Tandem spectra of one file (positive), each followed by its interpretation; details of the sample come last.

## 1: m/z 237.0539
94.897   254 | 98.967   223 | 99.017   298 | 107.061   324 | 185.082   10000 C10H9N4+ | 202.082   254 | 207.037   2705 | 213.922   453 | 220.051   9780 C10H9ClN4+• | 237.054   7788 C10H10ClN4O+ precursor
-> Ion C10H10ClN4O+; neutral C10H9ClN4O, RDBE 8; structure open. It comes off at 2.4 min.

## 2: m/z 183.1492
85.065   1425 C5H9O+ | 95.049   383 | 95.086   221 | 99.044   314 | 113.964   742 | 123.044   872 | 123.080   474 C8H11O+ | 131.974   414 | 140.047   219 | 155.070   298
156.138   10000 C9H18NO+ | 183.149   1777 C10H19N2O+ precursor
-> C10H19N2O+; most likely C10H18N2O as [M+H]+. No structure assigned. Confidence 0.94. It comes off at 3.2 min.

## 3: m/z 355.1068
91.870   407 | 145.076   452 C9H9N2+ | 156.011   519 C6H6NO2S+ | 167.027   441 C7H7N2OS+ | 168.077   1065 C7H10N3O2+ | 174.103   596 C10H12N3+ | 186.066   696 C10H8N3O+ | 200.082   1353 C11H10N3O+ | 212.131   395 | 229.072   621 C11H9N4O2+
239.945   511 | 242.092   474 C13H12N3O2+ | 243.087   3420 C12H11N4O2+ | 244.095   2649 C12H12N4O2+• | 257.103   3140 C13H13N4O2+ | 259.118   9238 C13H15N4O2+ | 305.070   10000 C13H13N4O3S+ | 321.112   491 | 323.082   633 C13H15N4O4S+
-> C14H19N4O5S+; most likely C14H18N4O5S as [M+H]+. No structure assigned. Confidence 0.96. It comes off at 3.9 min.

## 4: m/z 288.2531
83.086   4407 C6H11+ | 97.065   205 | 100.112   1703 C6H14N+ | 107.086   217 | 118.122   10000 C6H16NO+ | 135.117   325 | 144.102   900 C7H14NO2+ | 153.127   332 | 252.233   308 | 270.242   3770 C16H32NO2+
288.253   2852 C16H34NO3+ precursor
-> C16H34NO3+; most likely C16H33NO3 as [M+H]+. No structure assigned. Likely class: Fatty Acyls. Confidence 1.00. It comes off at 4.8 min.

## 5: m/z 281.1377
81.034   507 C5H5O+ | 83.049   1238 C5H7O+ | 85.028   1063 C4H5O2+ | 91.039   583 C3H7O3+ | 91.054   304 | 99.044   373 | 105.070   296 | 107.085   6758 C8H11+ | 111.044   1029 C6H7O2+ | 119.085   724 C9H11+
129.054   746 C6H9O3+ | 135.080   10000 C9H11O+ | 147.065   437 C6H11O4+ | 281.138   292 C15H21O5+ precursor
-> Composition C15H21O5+; not identified further. Confidence 0.99. It comes off at 5.2 min.
Ranked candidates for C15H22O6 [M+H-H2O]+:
  Cc1ccc(C2OC(CO)C(O)C(C(O)CO)O2)cc1C 0.09
  Cc1ccc(C2OCC(O)C(C(O)C(O)CO)O2)c(C)c1 0.05
  not listed 0.86

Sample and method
Instrument: Q Exactive
Run type: blank
Project: Homechem LCMS data
Accession: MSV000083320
